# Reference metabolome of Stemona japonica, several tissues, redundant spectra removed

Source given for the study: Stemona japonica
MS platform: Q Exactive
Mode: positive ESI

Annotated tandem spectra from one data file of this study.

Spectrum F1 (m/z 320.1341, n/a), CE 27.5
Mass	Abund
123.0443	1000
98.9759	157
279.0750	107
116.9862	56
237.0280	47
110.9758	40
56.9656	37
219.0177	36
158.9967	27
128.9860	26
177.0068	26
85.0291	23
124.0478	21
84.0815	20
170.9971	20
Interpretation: Ion formula C13H22NO8+; adduct and structure open. (p = 0.91).
Peaks:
123.0443: C7H7O2+

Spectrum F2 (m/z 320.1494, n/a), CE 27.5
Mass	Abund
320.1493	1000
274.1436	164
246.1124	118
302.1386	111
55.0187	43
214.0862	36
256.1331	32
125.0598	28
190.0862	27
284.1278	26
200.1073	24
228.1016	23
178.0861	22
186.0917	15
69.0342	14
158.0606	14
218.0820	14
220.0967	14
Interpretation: C17H22NO5+; most likely C17H21NO5 as [M+H]+. No structure assigned. (p = 0.94).
Structure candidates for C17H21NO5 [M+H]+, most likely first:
0.30 C=C1CC(C2CCC3N2C(=O)CCC32CC(C)C(=O)O2)OC1=O
0.21 Microansamycin A, CC1CC(O)C2CCC3CC(=O)C=C4NC(=O)C(C)(C1=O)C43O2
0.49 none of these
Peaks:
320.1493: precursor
302.1386: C17H20NO4+ loss of H2O
284.1278: C17H18NO3+ loss of 2 H2O
274.1436: C16H20NO3+ loss of CH2O2
256.1331: C16H18NO2+ loss of CH2O2 + H2O
246.1124: C14H16NO3+ loss of C3H6O2
228.1016: C14H14NO2+ loss of C3H8O3
220.0967: C12H14NO3+
218.0820: C12H12NO3+
214.0862: C13H12NO2+
200.1073: C13H14NO+
190.0862: C11H12NO2+
186.0917: C12H12NO+
178.0861: C10H12NO2+
158.0606: C10H8NO+
125.0598: C7H9O2+
69.0342: C4H5O+
55.0187: C3H3O+

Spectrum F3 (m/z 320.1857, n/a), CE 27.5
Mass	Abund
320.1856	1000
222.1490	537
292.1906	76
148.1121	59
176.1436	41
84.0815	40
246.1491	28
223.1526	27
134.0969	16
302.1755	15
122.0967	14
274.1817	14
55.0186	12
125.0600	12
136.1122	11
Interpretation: C18H26NO4+; most likely C18H25NO4 as [M+H]+. No structure assigned. (p = 0.97).
Structure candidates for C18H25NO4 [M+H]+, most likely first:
0.14 CC1=CC2(CCCCN3C(C4CC(C)C(=O)O4)CCC32)OC1=O
0.86 none of these
Peaks:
320.1856: precursor
292.1906: C17H26NO3+ loss of CO
246.1491: C15H20NO2+ loss of C3H6O2
222.1490: C13H20NO2+ loss of C5H6O2
176.1436: C12H18N+
148.1121: C10H14N+
84.0815: C5H10N+

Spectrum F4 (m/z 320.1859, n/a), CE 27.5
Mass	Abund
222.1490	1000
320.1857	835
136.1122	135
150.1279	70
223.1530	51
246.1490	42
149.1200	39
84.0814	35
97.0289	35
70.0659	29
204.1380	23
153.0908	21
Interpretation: Ion formula C18H26NO4+; adduct and structure open. Likely class: Stemona alkaloids. (p = 1.00).
Peaks:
320.1857: precursor
246.1490: C15H20NO2+ loss of C3H6O2
222.1490: C13H20NO2+ loss of C5H6O2
150.1279: C10H16N+
136.1122: C9H14N+

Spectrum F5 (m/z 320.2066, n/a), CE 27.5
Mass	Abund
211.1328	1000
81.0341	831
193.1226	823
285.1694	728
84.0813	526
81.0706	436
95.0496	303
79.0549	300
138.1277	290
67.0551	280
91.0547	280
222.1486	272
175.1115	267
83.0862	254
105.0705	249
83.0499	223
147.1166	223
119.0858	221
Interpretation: Ion formula C15H30NO6+; adduct and structure open. (p = 0.98).
Peaks:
285.1694: C15H25O5+ loss of H2O + NH3
222.1486: C13H20NO2+ loss of C2H10O4
211.1328: C12H19O3+
193.1226: C12H17O2+
175.1115: C12H15O+
147.1166: C11H15+
119.0858: C9H11+
105.0705: C8H9+
95.0496: C6H7O+
91.0547: C7H7+
83.0862: C6H11+
83.0499: C5H7O+
81.0706: C6H9+
81.0341: C5H5O+
79.0549: C6H7+
67.0551: C5H7+

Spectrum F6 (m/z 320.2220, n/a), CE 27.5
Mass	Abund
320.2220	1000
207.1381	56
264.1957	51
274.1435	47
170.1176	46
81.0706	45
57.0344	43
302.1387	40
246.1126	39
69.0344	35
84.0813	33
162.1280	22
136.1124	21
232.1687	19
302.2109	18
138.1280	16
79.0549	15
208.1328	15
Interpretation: Ion formula C19H30NO3+; adduct and structure open. (p = 0.97).
Peaks:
320.2220: precursor
302.2109: C19H28NO2+ loss of H2O
264.1957: C16H26NO2+ loss of C3H4O
232.1687: C15H22NO+ loss of C4H8O2
208.1328: C12H18NO2+
207.1381: C13H19O2+
170.1176: C9H16NO2+
162.1280: C11H16N+
138.1280: C9H16N+
136.1124: C9H14N+
84.0813: C5H10N+
81.0706: C6H9+
79.0549: C6H7+
69.0344: C4H5O+
57.0344: C3H5O+

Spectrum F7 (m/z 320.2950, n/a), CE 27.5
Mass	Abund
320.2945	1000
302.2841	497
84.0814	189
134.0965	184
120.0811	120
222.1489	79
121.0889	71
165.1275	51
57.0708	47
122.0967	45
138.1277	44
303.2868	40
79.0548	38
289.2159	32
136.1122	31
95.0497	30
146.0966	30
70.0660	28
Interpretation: C21H38NO+; most likely C21H37NO as [M+H]+. No structure assigned. (p = 0.84).
Peaks:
320.2945: precursor
302.2841: C21H36N+ loss of H2O
165.1275: C11H17O+
146.0966: C10H12N+
138.1277: C9H16N+
136.1122: C9H14N+
134.0965: C9H12N+
122.0967: C8H12N+
121.0889: C8H11N+•
120.0811: C8H10N+
95.0497: C6H7O+
84.0814: C5H10N+
79.0548: C6H7+
70.0660: C4H8N+
57.0708: C4H9+

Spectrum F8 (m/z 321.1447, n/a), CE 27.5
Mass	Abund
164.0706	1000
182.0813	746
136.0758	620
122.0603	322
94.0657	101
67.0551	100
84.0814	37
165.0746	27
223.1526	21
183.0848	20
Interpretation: Ion formula C16H21N2O5+; adduct and structure open. (p = 0.98).
Peaks:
182.0813: C9H12NO3+
164.0706: C9H10NO2+
136.0758: C8H10NO+
122.0603: C7H8NO+
94.0657: C6H8N+
67.0551: C5H7+

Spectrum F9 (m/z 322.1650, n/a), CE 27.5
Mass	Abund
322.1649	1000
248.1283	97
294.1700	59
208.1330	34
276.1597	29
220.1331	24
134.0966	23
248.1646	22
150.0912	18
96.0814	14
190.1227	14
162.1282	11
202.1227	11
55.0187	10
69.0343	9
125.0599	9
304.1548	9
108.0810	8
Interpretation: C17H24NO5+; most likely C17H23NO5 as [M+H]+. No structure assigned. (p = 0.89).
Structure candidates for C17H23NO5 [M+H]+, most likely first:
0.31 CC1CC(C2CCC3N2C(=O)CCC32CC(C)C(=O)O2)OC1=O
0.03 CC1CC(C2CCC3N2CCCC(=O)C32CCC(=O)O2)OC1=O (in silico)
0.03 CC1CC(C2CCC3N2CCCC32OC(=O)C(C)C2=O)OC1=O (in silico)
0.63 none of these
Peaks:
322.1649: precursor
304.1548: C17H22NO4+ loss of H2O
294.1700: C16H24NO4+ loss of CO
276.1597: C16H22NO3+ loss of CH2O2
248.1646: C15H22NO2+ loss of C2H2O3
248.1283: C14H18NO3+ loss of C3H6O2
220.1331: C13H18NO2+
208.1330: C12H18NO2+
202.1227: C13H16NO+
190.1227: C12H16NO+
162.1282: C11H16N+
150.0912: C9H12NO+
134.0966: C9H12N+
125.0599: C7H9O2+
108.0810: C7H10N+
96.0814: C6H10N+
69.0343: C4H5O+
55.0187: C3H3O+

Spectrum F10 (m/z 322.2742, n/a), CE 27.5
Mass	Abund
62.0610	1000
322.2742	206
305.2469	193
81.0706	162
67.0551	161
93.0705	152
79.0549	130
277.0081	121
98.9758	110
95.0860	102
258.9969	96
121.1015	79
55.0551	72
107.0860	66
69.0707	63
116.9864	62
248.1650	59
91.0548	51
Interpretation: Lipid: NAE 18:3 (C20H35NO2, [M+H]+).
Peaks:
322.2742: precursor
305.2469: C20H33O2+ loss of NH3
121.1015: C9H13+
107.0860: C8H11+
95.0860: C7H11+
93.0705: C7H9+
91.0548: C7H7+
81.0706: C6H9+
79.0549: C6H7+
69.0707: C5H9+
67.0551: C5H7+
62.0610: C2H8NO+
55.0551: C4H7+

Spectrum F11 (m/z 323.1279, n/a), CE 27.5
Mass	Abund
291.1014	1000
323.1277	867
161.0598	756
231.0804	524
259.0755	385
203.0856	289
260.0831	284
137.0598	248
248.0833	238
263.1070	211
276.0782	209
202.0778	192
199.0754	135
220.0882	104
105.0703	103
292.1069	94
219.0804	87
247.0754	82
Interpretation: Ion formula C20H19O4+; adduct and structure open. (p = 1.00).
Peaks:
323.1277: precursor
291.1014: C19H15O3+ loss of CH4O
276.0782: C18H12O3+•
263.1070: C18H15O2+ loss of C2H4O2
260.0831: C18H12O2+•
259.0755: C18H11O2+ loss of C2H8O2
248.0833: C17H12O2+•
247.0754: C17H11O2+ loss of C3H8O2
231.0804: C17H11O+ loss of C3H8O3
220.0882: C16H12O+•
219.0804: C16H11O+
203.0856: C16H11+
202.0778: C16H10+•
199.0754: C13H11O2+
161.0598: C10H9O2+
137.0598: C8H9O2+
105.0703: C8H9+

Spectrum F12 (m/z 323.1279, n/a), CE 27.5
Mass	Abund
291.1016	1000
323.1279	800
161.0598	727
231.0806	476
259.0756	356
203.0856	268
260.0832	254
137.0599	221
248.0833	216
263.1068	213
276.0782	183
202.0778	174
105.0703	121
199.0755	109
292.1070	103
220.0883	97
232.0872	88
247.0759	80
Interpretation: Ion formula C20H19O4+; adduct and structure open. (p = 1.00).
Peaks:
323.1279: precursor
291.1016: C19H15O3+ loss of CH4O
276.0782: C18H12O3+•
263.1068: C18H15O2+ loss of C2H4O2
260.0832: C18H12O2+•
259.0756: C18H11O2+ loss of C2H8O2
248.0833: C17H12O2+•
247.0759: C17H11O2+ loss of C3H8O2
231.0806: C17H11O+ loss of C3H8O3
203.0856: C16H11+
202.0778: C16H10+•
199.0755: C13H11O2+
161.0598: C10H9O2+
137.0599: C8H9O2+
105.0703: C8H9+

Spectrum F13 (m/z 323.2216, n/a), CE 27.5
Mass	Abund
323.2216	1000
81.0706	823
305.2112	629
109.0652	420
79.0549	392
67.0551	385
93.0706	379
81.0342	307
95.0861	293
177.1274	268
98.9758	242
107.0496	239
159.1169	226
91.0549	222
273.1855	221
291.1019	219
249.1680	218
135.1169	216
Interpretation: Ion formula C19H31O4+; adduct and structure open. (p = 1.00).
Peaks:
323.2216: precursor
305.2112: C19H29O3+ loss of H2O
273.1855: C18H25O2+ loss of CH6O2
177.1274: C12H17O+
159.1169: C12H15+
135.1169: C10H15+
109.0652: C7H9O+
107.0496: C7H7O+
95.0861: C7H11+
93.0706: C7H9+
91.0549: C7H7+
81.0706: C6H9+
81.0342: C5H5O+
79.0549: C6H7+
67.0551: C5H7+

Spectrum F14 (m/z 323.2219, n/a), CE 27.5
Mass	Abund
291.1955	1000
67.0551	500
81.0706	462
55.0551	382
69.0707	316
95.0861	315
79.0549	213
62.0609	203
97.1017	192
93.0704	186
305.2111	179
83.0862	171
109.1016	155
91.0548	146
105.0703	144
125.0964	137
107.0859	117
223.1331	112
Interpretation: Ion formula C19H31O4+; adduct and structure open. (p = 1.00).
Peaks:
305.2111: C19H29O3+ loss of H2O
291.1955: C18H27O3+ loss of CH4O
223.1331: C13H19O3+
125.0964: C8H13O+
109.1016: C8H13+
107.0859: C8H11+
105.0703: C8H9+
97.1017: C7H13+
95.0861: C7H11+
93.0704: C7H9+
91.0548: C7H7+
83.0862: C6H11+
81.0706: C6H9+
79.0549: C6H7+
69.0707: C5H9+
67.0551: C5H7+
55.0551: C4H7+

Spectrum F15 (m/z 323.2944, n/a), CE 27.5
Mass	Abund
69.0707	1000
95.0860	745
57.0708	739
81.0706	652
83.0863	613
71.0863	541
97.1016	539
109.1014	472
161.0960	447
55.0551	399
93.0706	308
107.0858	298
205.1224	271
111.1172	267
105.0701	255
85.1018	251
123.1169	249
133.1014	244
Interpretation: Ion formula C21H39O2+; adduct and structure open. (p = 1.00).
Peaks:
133.1014: C10H13+
123.1169: C9H15+
111.1172: C8H15+
109.1014: C8H13+
107.0858: C8H11+
105.0701: C8H9+
97.1016: C7H13+
95.0860: C7H11+
93.0706: C7H9+
85.1018: C6H13+
83.0863: C6H11+
81.0706: C6H9+
71.0863: C5H11+
69.0707: C5H9+
57.0708: C4H9+
55.0551: C4H7+

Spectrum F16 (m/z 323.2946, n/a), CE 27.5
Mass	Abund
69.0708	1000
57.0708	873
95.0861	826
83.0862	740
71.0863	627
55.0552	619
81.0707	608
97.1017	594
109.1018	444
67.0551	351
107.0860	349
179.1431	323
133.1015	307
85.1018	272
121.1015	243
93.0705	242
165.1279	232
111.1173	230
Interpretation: Ion formula C21H39O2+; adduct and structure open. (p = 1.00).
Peaks:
179.1431: C12H19O+
165.1279: C11H17O+
133.1015: C10H13+
121.1015: C9H13+
111.1173: C8H15+
109.1018: C8H13+
107.0860: C8H11+
97.1017: C7H13+
95.0861: C7H11+
93.0705: C7H9+
85.1018: C6H13+
83.0862: C6H11+
81.0707: C6H9+
71.0863: C5H11+
69.0708: C5H9+
67.0551: C5H7+
57.0708: C4H9+
55.0552: C4H7+

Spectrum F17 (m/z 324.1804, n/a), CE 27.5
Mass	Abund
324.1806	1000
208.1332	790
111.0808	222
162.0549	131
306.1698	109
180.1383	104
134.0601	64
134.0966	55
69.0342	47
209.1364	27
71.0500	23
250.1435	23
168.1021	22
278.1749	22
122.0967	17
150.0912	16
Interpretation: C17H26NO5+; most likely C17H25NO5 as [M+H]+. No structure assigned. (p = 0.94).
Structure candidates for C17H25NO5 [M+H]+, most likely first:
0.11 CCC1C2C(CCCN3C(=O)CCC23)OC12OC(=O)C(C)C2O
0.08 CC1CC(C2CCC3N2CCCC2OC(=O)C(C)C23O)OC1=O (in silico)
0.04 CC1CC(C2CCC3C4C(CC(O)CN23)OC(=O)C4C)OC1=O (in silico)
0.03 CC1C(=O)OC(C2CCC3C4C(CCCN23)OC(=O)C4C)C1O (in silico)
0.74 none of these
Peaks:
324.1806: precursor
306.1698: C17H24NO4+ loss of H2O
208.1332: C12H18NO2+
180.1383: C11H18NO+
162.0549: C9H8NO2+
134.0966: C9H12N+
134.0601: C8H8NO+
111.0808: C7H11O+
69.0342: C4H5O+

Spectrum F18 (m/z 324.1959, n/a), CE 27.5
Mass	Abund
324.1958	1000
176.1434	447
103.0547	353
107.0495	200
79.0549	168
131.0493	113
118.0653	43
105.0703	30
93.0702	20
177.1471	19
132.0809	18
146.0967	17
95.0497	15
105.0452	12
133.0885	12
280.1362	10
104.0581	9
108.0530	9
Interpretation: Ion formula C21H26NO2+; adduct and structure open. (p = 0.99).
Peaks:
324.1958: precursor
176.1434: C12H18N+
132.0809: C9H10N+
131.0493: C9H7O+
118.0653: C8H8N+
107.0495: C7H7O+
105.0703: C8H9+
103.0547: C8H7+
93.0702: C7H9+
79.0549: C6H7+

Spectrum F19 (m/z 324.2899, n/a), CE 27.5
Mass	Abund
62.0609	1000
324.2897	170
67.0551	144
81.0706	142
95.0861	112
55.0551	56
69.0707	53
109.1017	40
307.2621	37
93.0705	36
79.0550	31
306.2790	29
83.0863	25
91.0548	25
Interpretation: Lipid NAE 18:2 (C20H37NO2, [M+H]+); chains and positions are not fixed. (p = 0.99).
Peaks:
324.2897: precursor
109.1017: C8H13+
95.0861: C7H11+
81.0706: C6H9+
69.0707: C5H9+
67.0551: C5H7+
62.0609: C2H8NO+
55.0551: C4H7+

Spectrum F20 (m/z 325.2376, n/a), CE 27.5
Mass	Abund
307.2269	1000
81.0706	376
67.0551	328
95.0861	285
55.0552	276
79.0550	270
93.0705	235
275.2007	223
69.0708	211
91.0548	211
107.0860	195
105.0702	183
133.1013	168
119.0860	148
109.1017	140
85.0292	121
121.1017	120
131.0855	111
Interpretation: Ion formula C19H33O4+; adduct and structure open. (p = 1.00).
Peaks:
307.2269: C19H31O3+ loss of H2O
275.2007: C18H27O2+ loss of CH6O2
133.1013: C10H13+
131.0855: C10H11+
121.1017: C9H13+
119.0860: C9H11+
109.1017: C8H13+
107.0860: C8H11+
105.0702: C8H9+
95.0861: C7H11+
93.0705: C7H9+
91.0548: C7H7+
85.0292: C4H5O2+
81.0706: C6H9+
79.0550: C6H7+
69.0708: C5H9+
67.0551: C5H7+
55.0552: C4H7+
